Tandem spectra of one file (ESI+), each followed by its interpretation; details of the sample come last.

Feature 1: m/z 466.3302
mz 98.9833 intensity 5 "H4O4P+" / mz 155.0093 intensity 8 "C3H8O5P+" /
mz 294.3151 intensity 100 "C20H40N+ loss of C3H9O6P" / mz 295.3187 intensity 26 /
mz 312.3254 intensity 16 "C20H42NO+ loss of C3H7O5P" / mz 313.3248 intensity 7 /
mz 392.2931 intensity 8 "C20H43NO4P+ loss of C3H6O2" / mz 448.3177 intensity 9 "C23H47NO5P+ loss of H2O" /
mz 449.3248 intensity 4 / mz 463.3013 intensity 12 /
mz 466.3320 intensity 16 "C23H49NO6P+ precursor"
Best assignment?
C23H49NO6P+; most likely C23H48NO6P as [M+H]+. No structure assigned. Class: Glycerophospholipids. Observed at 7.2 min.
Chance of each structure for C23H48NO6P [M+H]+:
CCCCCCCCC=CCCCCCCCCNCCOP(=O)(O)OCC(O)CO (in silico), p=0.09
something else, p=0.91

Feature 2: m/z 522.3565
mz 104.1067 intensity 20 "C5H14NO+" / mz 124.9994 intensity 5 "C2H6O4P+" /
mz 184.0730 intensity 100 "C5H15NO4P+" / mz 185.0758 intensity 5 /
mz 339.2896 intensity 8 "C21H39O3+ loss of C5H14NO4P" / mz 504.3463 intensity 5 "C26H51NO6P+ loss of H2O" /
mz 522.3557 intensity 25 "C26H53NO7P+ precursor"
Best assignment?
Level 3: LPC 18:1 | C26H52NO7P | [M+H]+. Observed at 6.6 min.

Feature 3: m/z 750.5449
mz 95.0852 intensity 5 "C7H11+" / mz 146.9817 intensity 6 /
mz 164.0077 intensity 8 / mz 184.0729 intensity 100 "C5H15NO4P+" /
mz 185.0755 intensity 11 / mz 203.1802 intensity 10 /
mz 361.2745 intensity 64 "C23H37O3+" / mz 362.2793 intensity 19 /
mz 385.2766 intensity 10 / mz 387.2888 intensity 16 "C25H39O3+" /
mz 390.2769 intensity 12 / mz 570.5135 intensity 5 /
mz 606.5582 intensity 6 "C42H72NO+ loss of CH5O6P" / mz 609.5240 intensity 10 "C41H69O3+ loss of C2H8NO4P" /
mz 610.5283 intensity 5 / mz 694.5240 intensity 7 /
mz 704.4730 intensity 9 / mz 747.5166 intensity 8
Annotation?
The ion is C43H77NO7P+. Class: Glycerophospholipids. Observed at 8.5 min.

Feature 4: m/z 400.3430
mz 85.0285 intensity 90 "C4H5O2+" / mz 86.0329 intensity 6 /
mz 144.1002 intensity 13 / mz 163.0144 intensity 4 /
mz 184.0698 intensity 4 / mz 239.2374 intensity 9 "C16H31O+ loss of C7H15NO3" /
mz 283.2618 intensity 32 "C18H35O2+ loss of C5H11NO2" / mz 337.2049 intensity 6 /
mz 339.2201 intensity 4 / mz 341.2680 intensity 27 "C20H37O4+ loss of C3H9N" /
mz 359.1898 intensity 4 / mz 400.3431 intensity 100 "C23H46NO4+ precursor"
Annotation?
Fragments are those of a acylcarnitine. Mass fits CAR 16:0, C23H45NO4, as [M+H]+. Observed at 6.8 min.

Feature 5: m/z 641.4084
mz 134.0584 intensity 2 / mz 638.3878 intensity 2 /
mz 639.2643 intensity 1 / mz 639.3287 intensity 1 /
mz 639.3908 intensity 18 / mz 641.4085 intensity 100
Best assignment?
Not annotated. Observed at 8.4 min.

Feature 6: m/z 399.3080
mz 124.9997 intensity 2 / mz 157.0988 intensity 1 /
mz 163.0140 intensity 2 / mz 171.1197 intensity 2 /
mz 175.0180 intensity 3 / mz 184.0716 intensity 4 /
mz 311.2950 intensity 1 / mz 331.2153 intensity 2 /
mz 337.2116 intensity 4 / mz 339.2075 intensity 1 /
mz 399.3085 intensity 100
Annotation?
Unknown. Observed at 7.6 min.

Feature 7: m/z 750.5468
mz 91.0536 intensity 5 "C7H7+" / mz 93.0692 intensity 6 "C7H9+" /
mz 95.0853 intensity 6 "C7H11+" / mz 105.0695 intensity 8 "C8H9+" /
mz 133.1008 intensity 6 "C10H13+" / mz 164.0097 intensity 6 "C4H7NO4P+" /
mz 184.0731 intensity 100 "C5H15NO4P+" / mz 185.0755 intensity 10 /
mz 361.2721 intensity 67 "C23H37O3+" / mz 362.2762 intensity 17 /
mz 385.2747 intensity 10 / mz 387.2905 intensity 19 /
mz 390.2766 intensity 14 / mz 570.5261 intensity 7 /
mz 609.5241 intensity 8 "C41H69O3+ loss of C2H8NO4P" / mz 694.5181 intensity 7 "C40H73NO6P+ loss of C3H4O" /
mz 747.5111 intensity 7 / mz 750.5461 intensity 6 "C43H77NO7P+ precursor"
Which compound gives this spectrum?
The ion is C43H77NO7P+. Class: Glycerophospholipids. Observed at 8.6 min.

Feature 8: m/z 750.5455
mz 119.0871 intensity 6 / mz 146.9811 intensity 7 /
mz 164.0080 intensity 9 / mz 184.0730 intensity 100 "C5H15NO4P+" /
mz 185.0759 intensity 9 / mz 203.1773 intensity 7 /
mz 361.2741 intensity 57 "C23H37O3+" / mz 362.2784 intensity 14 /
mz 385.2758 intensity 9 / mz 387.2918 intensity 16 "C28H37N+•" /
mz 390.2817 intensity 10 / mz 391.2773 intensity 6 /
mz 570.5216 intensity 9 "C38H68NO2+ loss of C5H9O5P" / mz 609.5243 intensity 12 "C41H69O3+ loss of C2H8NO4P" /
mz 610.5267 intensity 7 "C37H73NO3P+ loss of C6H4O4" / mz 694.5195 intensity 6 "C40H73NO6P+ loss of C3H4O" /
mz 704.4735 intensity 8 / mz 747.5181 intensity 10
Identity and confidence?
The ion is C43H77NO7P+. Class: Glycerophospholipids. Observed at 8.5 min.

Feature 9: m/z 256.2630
mz 70.0646 intensity 10 "C4H8N+ loss of C12H26O" / mz 84.0805 intensity 14 "C5H10N+ loss of C11H24O" /
mz 85.0854 intensity 5 / mz 112.1128 intensity 7 "C7H14N+ loss of C9H20O" /
mz 238.2531 intensity 23 "C16H32N+ loss of H2O" / mz 256.2621 intensity 100 "C16H34NO+ precursor"
Which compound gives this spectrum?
C16H34NO+; most likely C16H33NO as [M+H]+. No structure assigned. Observed at 8.6 min.

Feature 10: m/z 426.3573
mz 81.0710 intensity 3 / mz 85.0285 intensity 74 "C4H5O2+" /
mz 86.0311 intensity 6 / mz 135.1152 intensity 3 /
mz 144.1010 intensity 12 "C7H14NO2+" / mz 167.1427 intensity 3 "C11H19O+" /
mz 184.0750 intensity 7 / mz 198.9670 intensity 4 /
mz 216.9753 intensity 3 / mz 269.1727 intensity 3 "C15H25O4+ loss of C10H23N" /
mz 367.2839 intensity 12 "C22H39O4+ loss of C3H9N" / mz 368.2883 intensity 3 /
mz 426.3580 intensity 100 "C25H48NO4+ precursor"
Best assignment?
Fragments are those of a acylcarnitine. Mass fits CAR 18:1, C25H47NO4, as [M+H]+. Observed at 6.9 min.

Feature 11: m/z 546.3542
mz 104.1067 intensity 28 "C5H14NO+" / mz 146.9807 intensity 16 "C2H5NaO4P+" /
mz 341.3061 intensity 19 / mz 487.2799 intensity 100 "C23H45NaO7P+ loss of C3H9N" /
mz 488.2837 intensity 25 / mz 489.2848 intensity 6 /
mz 546.3546 intensity 22
Annotation?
LPC 18:0, C26H54NO7P, [M+Na]+ (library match). (lysophosphatidylcholine). Observed at 7.0 min.

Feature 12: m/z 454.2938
mz 282.2790 intensity 18 "C18H36NO+ loss of C3H9O6P" / mz 313.2741 intensity 100 "C19H37O3+ loss of C2H8NO4P" /
mz 314.2780 intensity 29
Which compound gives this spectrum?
LPE 16:0, C21H44NO7P, [M+H]+; lysophosphatidylethanolamine by its class-specific fragments. Observed at 6.4 min.

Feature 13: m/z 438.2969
mz 155.0091 intensity 7 "C3H8O5P+" / mz 266.2845 intensity 100 "C18H36N+ loss of C3H9O6P" /
mz 267.2864 intensity 24 / mz 284.2950 intensity 24 "C18H38NO+ loss of C3H7O5P" /
mz 285.2959 intensity 4 / mz 364.2641 intensity 10 /
mz 438.2991 intensity 11 "C21H45NO6P+ precursor"
Which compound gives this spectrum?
Lipid LPE O-16:1 (C21H44NO6P, [M+H]+), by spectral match. Compound class: ether lysophosphatidylethanolamine. Observed at 6.5 min.

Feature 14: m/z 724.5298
mz 119.0839 intensity 9 / mz 121.1003 intensity 9 "C9H13+" /
mz 145.1020 intensity 8 / mz 146.9803 intensity 7 /
mz 184.0733 intensity 74 "C5H15NO4P+" / mz 203.1796 intensity 11 "C15H23+" /
mz 266.2824 intensity 11 "C18H36N+" / mz 279.2675 intensity 19 "C19H35O+" /
mz 330.2809 intensity 7 / mz 339.2902 intensity 9 "C21H39O3+" /
mz 361.2738 intensity 100 "C23H37O3+" / mz 362.2793 intensity 25 /
mz 364.2609 intensity 23 / mz 542.4917 intensity 25 "C36H64NO2+ loss of C5H11O5P" /
mz 543.4922 intensity 12 "C40H63+ loss of CH12NO7P" / mz 583.5104 intensity 13 "C39H67O3+ loss of C2H8NO4P" /
mz 666.4838 intensity 30 "C38H69NO6P+ loss of C3H6O" / mz 667.4808 intensity 9
Identity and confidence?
The ion is C41H75NO7P+. Class: Glycerophospholipids. Observed at 8.6 min.

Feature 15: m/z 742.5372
mz 164.0070 intensity 5 / mz 184.0729 intensity 100 "C5H15NO4P+" /
mz 185.0759 intensity 5 / mz 601.5203 intensity 44 "C39H69O4+ loss of C2H8NO4P" /
mz 602.5236 intensity 18 / mz 603.5341 intensity 10 "C39H71O4+ loss of C2H6NO4P" /
mz 605.5518 intensity 5 "C39H73O4+ loss of C2H4NO4P" / mz 703.4736 intensity 7
Which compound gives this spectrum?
The ion is C41H77NO8P+. Class: Glycerophospholipids. Observed at 8.6 min.

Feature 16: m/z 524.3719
mz 86.0966 intensity 4 "C5H12N+" / mz 104.1068 intensity 24 "C5H14NO+" /
mz 124.9991 intensity 6 "C2H6O4P+" / mz 184.0728 intensity 100 "C5H15NO4P+" /
mz 185.0759 intensity 6 / mz 341.3053 intensity 6 "C21H41O3+ loss of C5H14NO4P" /
mz 506.3619 intensity 5 "C26H53NO6P+ loss of H2O" / mz 524.3719 intensity 23 "C26H55NO7P+ precursor"
What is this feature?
LPC 18:0, C26H54NO7P, [M+H]+; lysophosphatidylcholine by its class-specific fragments. Observed at 7.0 min.

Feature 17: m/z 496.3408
mz 86.0967 intensity 5 "C5H12N+" / mz 104.1068 intensity 25 "C5H14NO+" /
mz 124.9993 intensity 7 "C2H6O4P+" / mz 184.0730 intensity 100 "C5H15NO4P+" /
mz 185.0760 intensity 6 / mz 313.2740 intensity 5 "C19H37O3+ loss of C5H14NO4P" /
mz 496.3410 intensity 18 "C24H51NO7P+ precursor"
Best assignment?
Lipid: LPC 16:0 (C24H50NO7P, [M+H]+). The spectrum gives chain length, not branching or attachment site. Observed at 6.4 min.

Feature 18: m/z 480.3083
mz 104.1068 intensity 4 "C5H14NO+" / mz 184.0706 intensity 8 /
mz 308.2937 intensity 16 "C20H38NO+ loss of C3H9O6P" / mz 339.2890 intensity 100 "C21H39O3+ loss of C2H8NO4P" /
mz 340.2923 intensity 26
Identity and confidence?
The ion is C23H47NO7P+. Class: Glycerophospholipids. Observed at 6.5 min.

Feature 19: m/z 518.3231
mz 86.0965 intensity 5 "C5H12N+" / mz 104.1066 intensity 34 "C5H14NO+" /
mz 146.9816 intensity 16 "C2H5NaO4P+" / mz 184.0717 intensity 5 /
mz 313.2739 intensity 19 "C19H37O3+" / mz 314.2780 intensity 5 /
mz 459.2492 intensity 100 "C21H41NaO7P+ loss of C3H9N" / mz 460.2533 intensity 25 /
mz 461.2538 intensity 4 / mz 478.3290 intensity 5 /
mz 518.3242 intensity 16
Annotation?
Level 3: C24H50NO7P | [M+Na]+ | LPC 16:0 or isomer. (lysophosphatidylcholine). Observed at 6.4 min.

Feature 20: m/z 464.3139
mz 140.0656 intensity 6 / mz 155.0093 intensity 7 "C3H8O5P+" /
mz 292.2990 intensity 100 "C20H38N+ loss of C3H9O6P" / mz 293.3062 intensity 26 /
mz 310.3109 intensity 19 "C20H40NO+ loss of C3H7O5P" / mz 311.3127 intensity 6 /
mz 341.1775 intensity 7 / mz 390.2814 intensity 7 /
mz 446.3039 intensity 6 "C23H45NO5P+ loss of H2O" / mz 464.3146 intensity 16 "C23H47NO6P+ precursor"
Annotation?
C23H47NO6P+; most likely C23H46NO6P as [M+H]+. No structure assigned. Class: Glycerophospholipids. Observed at 6.7 min.
Chance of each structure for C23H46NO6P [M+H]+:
CCCCCC=CCC=CCCCCCCCCNCCOP(=O)(O)OCC(O)CO (in silico), p=0.14
something else, p=0.86

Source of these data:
Organism: Mus musculus
Acquired on: impact
Preparation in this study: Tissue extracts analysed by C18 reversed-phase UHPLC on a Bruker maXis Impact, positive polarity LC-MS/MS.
Treatment: Candida colonization
Method: C18 RP-UHPLC positive maXis Impact
Material: cervix
